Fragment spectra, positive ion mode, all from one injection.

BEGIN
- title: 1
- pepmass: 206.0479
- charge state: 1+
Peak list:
160.0427 <100> (C6H10NO2S+ loss of CH2O2)
146.0271 <15> (C5H8NO2S+ loss of C2H4O2)
100.0220 <14> (C4H6NS+ loss of C3H6O4)
188.0705 <10>
184.9695 <8>
206.0480 <7> (C7H12NO4S+ precursor)
146.0600 <6>
161.0462 <6>
102.0554 <6> (C4H8NO2+ loss of C3H4O2S)
118.0324 <5> (C4H8NOS+ loss of C3H4O3)
156.9748 <5>
146.9819 <4>
128.0167 <4>
109.0289 <3>
202.9798 <3>
174.9849 <3>
74.0607 <3>
84.9602 <3>
116.0530 <3>
162.0382 <3>
81.0341 <3>
143.9968 <3>
105.0008 <3>
86.9905 <2>
58.9958 <2>
102.9840 <2>
144.0810 <2>
179.9901 <2>
END
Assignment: C7H12NO4S+; most likely C7H11NO4S as [M+H]+. No structure assigned. Retention time: 1.2 min.

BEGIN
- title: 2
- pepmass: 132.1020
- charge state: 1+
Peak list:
86.0970 <100> (C5H12N+ loss of CH2O2)
74.0243 <39> (C2H4NO2+ loss of C4H10)
90.0555 <36> (C3H8NO2+ loss of C3H6)
72.9378 <31>
113.9639 <25>
88.0398 <24> (C3H6NO2+ loss of C3H8)
90.9482 <13>
87.1003 <6>
88.0220 <5>
122.0195 <5>
132.1021 <4> (C6H14NO2+ precursor)
106.9923 <3>
69.0706 <3>
88.0048 <3>
125.0028 <2>
116.0345 <2>
91.0588 <2>
97.0081 <2>
72.0815 <2>
90.9037 <2>
END
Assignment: C6H14NO2+; most likely C6H13NO2 as [M+H]+. No structure assigned. Likely class: Carboxylic acids and derivatives. Retention time: 1.3 min.
Possible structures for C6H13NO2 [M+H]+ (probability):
0.13 2-(propan-2-ylamino)propanoic acid, CC(C)NC(C)C(=O)O
0.07 Leucine, CC(C)CC(N)C(=O)O
0.80 not listed

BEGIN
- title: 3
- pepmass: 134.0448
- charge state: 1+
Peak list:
74.0243 <100> (C2H4NO2+ loss of C2H4O2)
88.0398 <70> (C3H6NO2+ loss of CH2O2)
88.0221 <11>
116.0344 <9> (C4H6NO3+ loss of H2O)
106.9925 <6>
55.9353 <5>
125.0029 <5>
97.0083 <5>
134.0451 <5> (C4H8NO4+ precursor)
87.1005 <4>
75.0278 <4>
91.8882 <3>
86.0971 <3>
70.0295 <2>
91.0550 <2>
90.9483 <2>
END
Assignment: Best structure, with high confidence: Aspartic acid, NC(CC(=O)O)C(=O)O (C4H7NO4, [M+H]+). Likely class: Carboxylic acids and derivatives. Retention time: 1.3 min.
Possible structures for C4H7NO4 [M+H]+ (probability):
0.95 Aspartic acid, NC(CC(=O)O)C(=O)O
0.05 not listed

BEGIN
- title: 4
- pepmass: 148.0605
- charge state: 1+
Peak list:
84.0450 <100> (C4H6NO+ loss of CH2O2 + H2O)
130.9666 <33>
130.0500 <29> (C5H8NO3+ loss of H2O)
102.0554 <28> (C4H8NO2+ loss of CH2O2)
107.9508 <19>
125.9612 <11>
89.9405 <10>
97.0081 <9>
102.0378 <7>
148.0607 <7> (C5H10NO4+ precursor)
130.0081 <6>
105.0340 <5>
56.0503 <4>
105.9633 <4>
78.0378 <4>
120.0239 <3>
123.9646 <3>
88.9531 <3>
71.9301 <3>
122.0195 <3>
121.9664 <2>
132.0037 <2>
72.0452 <2>
85.0484 <2>
73.0656 <2>
72.9378 <2>
78.9977 <2>
END
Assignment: Best structure, with high confidence: glutamic acid, NC(CCC(=O)O)C(=O)O (C5H9NO4, [M+H]+). Likely class: Carboxylic acids and derivatives. Retention time: 1.7 min.
Possible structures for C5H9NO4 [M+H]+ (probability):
0.94 glutamic acid, NC(CCC(=O)O)C(=O)O
0.06 not listed

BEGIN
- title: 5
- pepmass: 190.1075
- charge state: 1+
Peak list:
144.1019 <100> (C7H14NO2+ loss of CH2O2)
72.0815 <86> (C4H10N+ loss of C4H6O4)
146.0602 <28>
105.9632 <21>
130.0499 <17> (C5H8NO3+ loss of C3H8O)
118.0866 <13> (C5H12NO2+ loss of C3H4O2)
145.1053 <13>
167.9772 <11>
148.9771 <9>
149.9528 <9>
121.9663 <9>
166.9876 <8>
123.9646 <8>
162.0549 <8>
139.9822 <8>
149.9614 <7>
128.0195 <7>
84.0449 <7> (C4H6NO+ loss of C4H10O3)
146.0270 <6>
73.0849 <5>
68.0503 <5> (C4H6N+ loss of C4H10O4)
186.9292 <5>
71.9850 <4>
72.0149 <4>
59.0571 <4>
66.0393 <4>
END
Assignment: Ion formula C8H16NO4+; adduct and structure open. Likely class: Carboxylic acids and derivatives. Retention time: 1.9 min.

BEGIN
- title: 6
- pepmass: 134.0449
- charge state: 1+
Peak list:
74.0243 <100> (C2H4NO2+ loss of C2H4O2)
88.0398 <58> (C3H6NO2+ loss of CH2O2)
88.0221 <17>
125.0030 <15>
106.9925 <13>
116.0347 <12> (C4H6NO3+ loss of H2O)
91.0549 <7>
97.0081 <5>
55.9353 <4>
90.9483 <4>
78.9978 <4>
77.9880 <4>
106.1379 <3>
59.9626 <3>
END
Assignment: Best structure, with high confidence: Aspartic acid, NC(CC(=O)O)C(=O)O (C4H7NO4, [M+H]+). Retention time: 1.9 min.
Possible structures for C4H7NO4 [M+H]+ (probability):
0.95 Aspartic acid, NC(CC(=O)O)C(=O)O
0.05 not listed

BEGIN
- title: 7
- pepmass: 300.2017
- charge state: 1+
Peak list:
89.0602 <100> (C4H9O2+)
133.0860 <57> (C6H13O3+ loss of C6H17NO4)
283.1750 <36> (C12H27O7+ loss of NH3)
177.1120 <10>
91.8872 <6>
70.0659 <6>
202.1070 <5> (C9H16NO4+ loss of C3H14O3)
284.1777 <5>
134.0890 <4>
87.0446 <4>
90.0636 <4>
195.1227 <4>
118.0438 <3>
197.2137 <3>
211.1628 <3>
116.1436 <3>
116.1482 <3>
81.9818 <3>
53.9748 <2>
END
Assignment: Best structure, with high confidence: Hexaethylene glycol, OCCOCCOCCOCCOCCOCCO (C12H26O7, [M+NH4]+). Likely class: Organooxygen compounds. Retention time: 1.9 min.
Possible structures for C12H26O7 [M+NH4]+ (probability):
0.92 Hexaethylene glycol, OCCOCCOCCOCCOCCOCCO
0.08 not listed

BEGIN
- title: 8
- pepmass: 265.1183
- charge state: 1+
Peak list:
130.0500 <100> (C5H8NO3+ loss of C8H9NO)
84.0450 <18> (C4H6NO+ loss of C9H11NO3)
136.0758 <14> (C8H10NO+ loss of C5H7NO3)
129.0660 <12> (C5H9N2O2+ loss of C8H8O2)
91.0548 <12> (C7H7+ benzyl/tropylium)
147.0763 <9> (C5H11N2O3+ loss of C8H6O)
131.0534 <6>
83.0610 <4> (C4H7N2+ loss of C9H10O4)
91.8876 <2>
72.0815 <2>
101.0713 <2> (C4H9N2O+ loss of C9H8O3)
END
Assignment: C13H16N2O4, seen as [M+H]+. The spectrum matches Phenylacetylglutamine, NC(=O)CCC(NC(=O)Cc1ccccc1)C(=O)O (MSI level 2). No standard was run, so an isomer is possible. Retention time: 2.0 min.

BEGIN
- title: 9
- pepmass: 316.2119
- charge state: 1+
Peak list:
102.0918 <100> (C5H12NO+)
316.2117 <40> (C16H30NO5+ precursor)
123.1170 <20> (C9H15+ loss of C7H15NO5)
103.0951 <5>
62.0608 <5> (C2H8NO+)
81.0704 <5> (C6H9+)
115.0391 <4> (C5H7O3+)
128.1072 <4>
84.0813 <3>
159.1128 <3>
124.1204 <2>
END
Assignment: C16H30NO5+; most likely C16H29NO5 as [M+H]+. No structure assigned. Likely class: Fatty Acyls. Retention time: 2.1 min.
Possible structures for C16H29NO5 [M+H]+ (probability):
0.11 COC(=O)CCC(=O)OCCN1C(C)(C)CC(O)CC1(C)C
0.03 CC1(C)CC(OC(=O)CCCC(=O)O)CC(C)(C)N1CCO (in silico)
0.03 COC(=O)CCC(=O)OC1CC(C)(C)N(CCO)C(C)(C)C1 (in silico)
0.83 not listed

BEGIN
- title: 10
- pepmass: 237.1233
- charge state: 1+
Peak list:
122.0966 <100> (C8H12N+ loss of C4H5NO3)
88.0399 <21> (C3H6NO2+ loss of C9H11NO)
116.0347 <13> (C4H6NO3+ loss of C8H11N)
185.9012 <7>
215.9117 <6>
172.9523 <6>
171.9219 <6>
90.9771 <5>
123.0999 <5>
213.9228 <4>
233.9223 <3>
203.9116 <3>
187.9170 <3>
62.0640 <3>
131.0902 <3>
75.8719 <2>
78.8850 <2>
73.8918 <2>
53.0739 <2>
END
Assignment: C12H17N2O3+; most likely C12H16N2O3 as [M+H]+. No structure assigned. Retention time: 2.2 min.

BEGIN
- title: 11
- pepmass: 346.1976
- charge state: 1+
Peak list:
187.1077 <100> (C8H15N2O3+ loss of C7H13NO3)
201.1234 <50> (C9H17N2O3+ loss of C6H11NO3)
72.0814 <32> (C4H10N+)
86.0970 <29> (C5H12N+)
215.1025 <24> (C9H15N2O4+ loss of C6H13NO2)
127.0868 <10> (C6H11N2O+)
188.1111 <9>
136.0619 <9>
142.0863 <7> (C7H12NO2+)
169.0970 <7> (C8H13N2O2+ loss of C7H15NO4)
229.1184 <6> (C10H17N2O4+ loss of C5H11NO2)
132.1021 <5> (C6H14NO2+)
88.0398 <4> (C3H6NO2+)
141.1024 <4> (C7H13N2O+)
202.1268 <4>
118.0864 <4>
91.8872 <3>
183.1128 <3>
313.7637 <2>
87.1003 <2>
251.8717 <2>
84.8707 <2>
332.0586 <2>
303.8961 <2>
END
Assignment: C15H28N3O6+; most likely C15H27N3O6 as [M+H]+. No structure assigned. Retention time: 2.3 min.
Possible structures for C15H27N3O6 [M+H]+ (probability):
0.09 Val-Asp-Ile, CCC(C)C(NC(=O)C(CC(=O)O)NC(=O)C(N)C(C)C)C(=O)O
0.07 Val-Asp-Leu, CC(C)CC(NC(=O)C(CC(=O)O)NC(=O)C(N)C(C)C)C(=O)O
0.84 not listed

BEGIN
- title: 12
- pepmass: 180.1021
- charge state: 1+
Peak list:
122.0966 <100> (C8H12N+ loss of C2H2O2)
180.1019 <72> (C10H14NO2+ precursor)
134.0965 <59> (C9H12N+ loss of CH2O2)
162.0913 <33> (C10H12NO+ loss of H2O)
111.9687 <29>
123.0999 <10>
147.0678 <10> (C9H9NO+•)
135.1000 <7>
120.0809 <7> (C8H10N+ loss of C2H4O2)
119.0858 <6> (C9H11+ loss of CH3NO2)
129.9789 <6>
157.9741 <6>
139.9632 <6>
107.0733 <5>
112.9670 <5>
107.0859 <5> (C8H11+ loss of C2H3NO2)
117.0702 <4> (C9H9+ loss of CH5NO2)
123.0806 <4> (C8H11O+ loss of C2H3NO)
105.0702 <4>
132.0809 <4>
163.0946 <3>
70.9425 <2>
140.9617 <2>
END
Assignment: C10H14NO2+; most likely C10H13NO2 as [M+H]+. No structure assigned. Likely class: Benzene and substituted derivatives. Retention time: 2.4 min.

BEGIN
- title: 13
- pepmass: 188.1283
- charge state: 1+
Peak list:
170.1176 <100> (C9H16NO2+ loss of H2O)
125.0963 <69> (C8H13O+ loss of CH5NO2)
107.0859 <47> (C8H11+ loss of CH7NO3)
153.0911 <42> (C9H13O2+ loss of H2O + NH3)
97.1017 <41> (C7H13+ loss of C2H5NO3)
135.0806 <40> (C9H11O+ loss of 2 H2O + NH3)
111.0808 <28> (C7H11O+ loss of C2H7NO2)
152.1070 <24> (C9H14NO+ loss of 2 H2O)
83.0862 <24> (C6H11+ loss of C3H7NO3)
142.1224 <24>
123.0807 <23> (C8H11O+ loss of CH7NO2)
124.1123 <18>
171.1211 <14>
95.0860 <14> (C7H11+ loss of C2H7NO3)
171.1016 <13> (C9H15O3+ loss of NH3)
55.0551 <12> (C4H7+ loss of C5H11NO3)
93.0704 <11> (C7H9+ loss of C2H9NO3)
81.0705 <11> (C6H9+ loss of C3H9NO3)
79.0548 <11> (C6H7+ loss of C3H11NO3)
67.0550 <10> (C5H7+ loss of C4H11NO3)
121.9663 <10>
151.0756 <8>
148.9771 <8>
124.0841 <8>
109.1016 <7> (C8H13+ loss of CH5NO3)
69.0343 <7> (C4H5O+ loss of C5H13NO2)
100.1126 <7>
100.0763 <7>
END
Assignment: Ion formula C9H18NO3+; adduct and structure open. Retention time: 2.4 min.

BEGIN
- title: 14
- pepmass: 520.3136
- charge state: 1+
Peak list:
70.0658 <100> (C4H8N+)
183.1491 <50> (C10H19N2O+)
98.0606 <44> (C5H8NO+)
126.0552 <39> (C6H8NO2+)
86.0970 <39> (C5H12N+)
211.1440 <34> (C11H19N2O2+)
116.0710 <26> (C5H10NO2+)
129.1023 <17> (C6H13N2O+)
423.2621 <16> (C21H35N4O5+ loss of C5H7NO)
308.1970 <15> (C16H26N3O3+)
195.1127 <14> (C10H15N2O2+)
167.1175 <14> (C9H15N2O+)
213.1231 <13> (C10H17N2O3+)
110.0715 <13> (C5H8N3+)
84.0450 <10> (C4H6NO+)
405.2506 <9> (C21H33N4O4+ loss of C5H9NO2)
120.0809 <9> (C8H10N+)
289.8974 <8>
113.8936 <8>
84.0814 <8> (C5H10N+)
482.8610 <8>
327.0379 <7>
394.0928 <7>
367.2857 <7>
149.8271 <7>
196.1597 <7>
69.9682 <6>
71.0649 <6>
END
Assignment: C26H42N5O6+; most likely C26H41N5O6 as [M+H]+. No structure assigned. Retention time: 2.6 min.
Possible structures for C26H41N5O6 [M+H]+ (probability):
0.11 CC(C)CC(NC(=O)C1CCCN1C(=O)C1CCCN1C(=O)C1CCCN1)C(=O)N1CCCC1C(=O)O (in silico)
0.89 not listed

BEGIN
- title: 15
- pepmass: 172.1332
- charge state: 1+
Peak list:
109.1015 <100> (C8H13+ loss of CH5NO2)
67.0549 <56> (C5H7+ loss of C4H11NO2)
155.1066 <17> (C9H15O2+ loss of NH3)
110.1048 <10>
100.1125 <8>
95.0860 <8> (C7H11+ loss of C2H7NO2)
119.0857 <7> (C9H11+ loss of 2 H2O + NH3)
83.0861 <6> (C6H11+ loss of C3H7NO2)
137.0961 <6> (C9H13O+ loss of H2O + NH3)
81.0704 <5> (C6H9+ loss of C3H9NO2)
111.0807 <4> (C7H11O+ loss of C2H7NO)
59.0499 <4> (C3H7O+ loss of C6H11NO)
142.1465 <4>
68.0583 <4>
71.0498 <3>
130.9665 <3>
148.9770 <3>
91.0547 <3>
93.0704 <3>
85.0653 <3>
55.0550 <2>
172.1331 <2> (C9H18NO2+ precursor)
END
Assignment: C9H18NO2+; most likely C9H14O2 as [M+NH4]+. No structure assigned. Retention time: 2.7 min.

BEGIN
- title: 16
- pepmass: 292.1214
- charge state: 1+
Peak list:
122.0273 <100> (C3H8NO2S+ loss of C9H14O3)
203.0737 <54> (C9H15O3S+ loss of C3H7NO2)
171.1016 <40> (C9H15O3+ loss of C3H7NO2S)
135.0806 <29> (C9H11O+ loss of C3H11NO4S)
153.0911 <27> (C9H13O2+ loss of C3H9NO3S)
274.1108 <27> (C12H20NO4S+ loss of H2O)
99.0809 <24> (C6H11O+ loss of C6H11NO4S)
216.1360 <24>
107.0859 <23> (C8H11+ loss of C4H11NO5S)
71.0862 <21> (C5H11+)
292.1212 <18> (C12H22NO5S+ precursor)
132.0116 <13> (C4H6NO2S+ loss of C8H16O3)
99.0446 <12> (C5H7O2+ loss of C7H15NO3S)
228.1053 <11> (C11H18NO2S+ loss of CH2O2 + H2O)
76.0221 <11> (C2H6NS+)
93.0703 <8> (C7H9+ loss of C5H13NO5S)
125.0962 <7> (C8H13O+ loss of C4H9NO4S)
79.0549 <7> (C6H7+)
105.0009 <7> (C3H5O2S+ loss of C9H17NO3)
117.0701 <6> (C9H9+ loss of C3H13NO5S)
111.0444 <6> (C6H7O2+ loss of C6H15NO3S)
97.0289 <5> (C5H5O2+ loss of C7H17NO3S)
67.0549 <5> (C5H7+)
204.0768 <5>
123.0306 <5>
175.0789 <5> (C8H15O2S+ loss of C4H7NO3)
275.1142 <4>
136.0837 <4>
END
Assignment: C12H22NO5S+; most likely C12H21NO5S as [M+H]+. No structure assigned. Retention time: 2.8 min.

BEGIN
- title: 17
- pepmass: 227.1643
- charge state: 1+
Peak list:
109.1015 <100> (C8H13+ loss of C5H10O3)
151.1118 <62> (C10H15O+ loss of C3H8O2)
123.0806 <53> (C8H11O+ loss of C5H12O2)
90.9772 <39>
71.0498 <28> (C4H7O+ loss of C9H16O2)
163.9402 <27>
149.1325 <25> (C11H17+ loss of C2H6O3)
209.1535 <24> (C13H21O2+ loss of H2O)
127.1119 <24> (C8H15O+ loss of C5H8O2)
97.0652 <20> (C6H9O+ loss of C7H14O2)
121.1013 <19> (C9H13+ loss of C4H10O3)
109.0653 <18> (C7H9O+ loss of C6H14O2)
107.0858 <17> (C8H11+ loss of C5H12O3)
99.0808 <16> (C6H11O+ loss of C7H12O2)
169.0860 <16> (C9H13O3+ loss of C4H10)
191.1431 <16> (C13H19O+ loss of 2 H2O)
81.0704 <14> (C6H9+ loss of C7H14O3)
99.0443 <14> (C5H7O2+ loss of C8H16O)
95.0859 <14> (C7H11+ loss of C6H12O3)
193.1227 <14> (C12H17O2+ loss of CH6O)
128.9511 <13>
93.0704 <13> (C7H9+ loss of C6H14O3)
137.0962 <11> (C9H13O+ loss of C4H10O2)
133.1015 <11> (C10H13+ loss of C3H10O3)
181.9510 <11>
127.0756 <11> (C7H11O2+ loss of C6H12O)
95.0496 <11> (C6H7O+ loss of C7H16O2)
164.9302 <10>
END
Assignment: Ion formula C13H23O3+; adduct and structure open. Retention time: 2.8 min.

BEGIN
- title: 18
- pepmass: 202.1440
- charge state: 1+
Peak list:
184.1334 <100> (C10H18NO2+ loss of H2O)
121.1014 <41> (C9H13+ loss of CH7NO3)
139.1116 <29> (C9H15O+ loss of CH5NO2)
132.9694 <27>
138.1277 <24> (C9H16N+ loss of CH2O2 + H2O)
185.1366 <18>
129.1387 <17>
112.1124 <16> (C7H14N+ loss of C3H6O3)
128.1435 <13> (C8H18N+ loss of C2H2O3)
160.9644 <13>
179.9910 <12>
69.0706 <11> (C5H9+ loss of C5H11NO3)
169.0856 <11>
81.0705 <9> (C6H9+ loss of C4H11NO3)
95.0860 <9> (C7H11+ loss of C3H9NO3)
166.1228 <9> (C10H16NO+ loss of 2 H2O)
109.0652 <8> (C7H9O+ loss of C3H11NO2)
156.1386 <8> (C9H18NO+ loss of CH2O2)
125.0963 <8> (C8H13O+ loss of C2H7NO2)
116.9747 <7>
55.0551 <7> (C4H7+ loss of C6H13NO3)
84.9602 <7>
187.0964 <6>
156.9750 <6>
93.0705 <6> (C7H9+ loss of C3H11NO3)
131.0854 <6> (C10H11+ loss of H9NO3)
97.0652 <6> (C6H9O+ loss of C4H11NO2)
123.0809 <6> (C8H11O+ loss of C2H9NO2)
END
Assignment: Ion formula C10H20NO3+; adduct and structure open. Retention time: 2.9 min.

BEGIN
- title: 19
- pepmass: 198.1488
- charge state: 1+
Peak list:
135.1169 <100> (C10H15+ loss of CH5NO2)
93.0704 <36> (C7H9+ loss of C4H11NO2)
107.0859 <31> (C8H11+ loss of C3H9NO2)
67.0550 <30> (C5H7+ loss of C6H13NO2)
128.9510 <28>
79.0549 <25> (C6H7+ loss of C5H13NO2)
69.0706 <22> (C5H9+ loss of C6H11NO2)
181.1223 <22> (C11H17O2+ loss of NH3)
152.1435 <18> (C10H18N+ loss of CH2O2)
81.0705 <18> (C6H9+ loss of C5H11NO2)
198.1489 <17> (C11H20NO2+ precursor)
97.0653 <17> (C6H9O+ loss of C5H11NO)
121.1014 <17> (C9H13+ loss of C2H7NO2)
125.0027 <16>
145.1013 <15> (C11H13+ loss of 2 H2O + NH3)
163.1117 <14> (C11H15O+ loss of H2O + NH3)
106.9923 <13>
136.1202 <11>
158.0029 <10>
83.0497 <10> (C5H7O+ loss of C6H13NO)
153.1275 <10> (C10H17O+ loss of CH3NO)
146.9613 <9>
135.9456 <9>
95.0861 <8> (C7H11+ loss of C4H9NO2)
119.0858 <8> (C9H11+ loss of C2H9NO2)
57.0343 <7> (C3H5O+ loss of C8H15NO)
85.0653 <7> (C5H9O+ loss of C6H11NO)
91.0548 <7> (C7H7+ loss of C4H13NO2)
END
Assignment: Tentative composition C11H20NO2+. Retention time: 3.2 min.

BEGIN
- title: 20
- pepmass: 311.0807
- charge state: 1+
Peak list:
311.0807 <100> (C12H15N4O4S+ precursor)
156.0768 <77> (C6H10N3O2+ loss of C6H5NO2S)
156.0114 <66> (C6H6NO2S+ loss of C6H9N3O2)
108.0447 <35> (C6H6NO+)
245.1032 <19> (C12H13N4O2+ loss of H2O2S)
92.0500 <18> (C6H6N+)
218.0230 <12> (C6H8N3O4S+ loss of C6H7N)
157.0800 <6>
155.0689 <5>
157.0150 <4>
230.0797 <3>
246.1068 <3>
154.0611 <3> (C6H8N3O2+ loss of C6H7NO2S)
173.0585 <3>
127.0503 <2> (C5H7N2O2+ loss of C7H8N2O2S)
109.0481 <2>
158.0073 <2>
110.0604 <2> (C6H8NO+)
68.0502 <2>
END
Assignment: [M+H]+ of Sulfadimethoxine (C12H14N4O4S); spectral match. c1(N)ccc(S(=O)(=O)Nc2cc(OC)nc(OC)n2)cc1 Alternative with the same formula: Sulfadoxine (COc1ncnc(NS(=O)(=O)c2ccc(N)cc2)c1OC). Retention time: 3.4 min.

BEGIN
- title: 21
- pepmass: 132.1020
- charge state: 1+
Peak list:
86.0970 <100> (C5H12N+ loss of CH2O2)
88.0048 <24>
90.0556 <20> (C3H8NO2+ loss of C3H6)
88.0242 <17>
97.0103 <15>
72.0814 <15> (C4H10N+ loss of C2H4O2)
122.0195 <14>
89.0025 <13>
72.9380 <11>
113.9642 <10>
74.0245 <10> (C2H4NO2+ loss of C4H10)
115.9646 <9>
98.0079 <8>
117.9600 <7>
88.0400 <7> (C3H6NO2+ loss of C3H8)
56.9657 <5>
105.0704 <5>
99.0038 <5>
79.0185 <5>
97.0291 <5>
87.1005 <5>
60.0453 <4> (C2H6NO+ loss of C4H8O)
88.0763 <4> (C4H10NO+ loss of C2H4O)
132.1021 <4> (C6H14NO2+ precursor)
86.0607 <4>
69.0708 <4>
120.0238 <3>
69.8874 <3>
END
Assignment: C6H14NO2+; most likely C6H13NO2 as [M+H]+. No structure assigned. Likely class: Carboxylic acids and derivatives. Retention time: 3.4 min.
Possible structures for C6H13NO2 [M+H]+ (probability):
0.07 Isoleucine, CCC(C)C(N)C(=O)O
0.05 Leucine, CC(C)CC(N)C(=O)O
0.88 not listed

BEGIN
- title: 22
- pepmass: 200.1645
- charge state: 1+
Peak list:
81.0705 <100> (C6H9+ loss of C5H13NO2)
95.0860 <96> (C7H11+ loss of C4H11NO2)
85.0653 <58> (C5H9O+ loss of C6H13NO)
147.1168 <56> (C11H15+ loss of 2 H2O + NH3)
165.1274 <39> (C11H17O+ loss of H2O + NH3)
67.0549 <38> (C5H7+ loss of C6H15NO2)
128.9509 <28>
71.0498 <23> (C4H7O+ loss of C7H15NO)
131.9742 <23>
183.1379 <20> (C11H19O2+ loss of NH3)
69.0706 <17> (C5H9+ loss of C6H13NO2)
123.1170 <14> (C9H15+ loss of C2H7NO2)
121.1013 <14> (C9H13+ loss of C2H9NO2)
119.0857 <13> (C9H11+ loss of C2H11NO2)
128.1435 <12>
105.0703 <12> (C8H9+ loss of C3H13NO2)
135.9453 <11>
146.9613 <10>
99.0809 <9> (C6H11O+ loss of C5H11NO)
158.9612 <9>
96.0893 <9>
91.0547 <9> (C7H7+ loss of C4H15NO2)
97.0652 <8> (C6H9O+ loss of C5H13NO)
159.9691 <8>
83.0861 <8> (C6H11+ loss of C5H11NO2)
107.0858 <8> (C8H11+ loss of C3H11NO2)
137.1323 <8> (C10H17+ loss of CH5NO2)
200.1645 <7> (C11H22NO2+ precursor)
END
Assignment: Ion formula C11H22NO2+; adduct and structure open. Retention time: 3.5 min.

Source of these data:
Source: Homo sapiens
Acquired on: Q Exactive
Study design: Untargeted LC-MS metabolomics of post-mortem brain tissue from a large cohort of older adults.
Material: brain tissue
Study: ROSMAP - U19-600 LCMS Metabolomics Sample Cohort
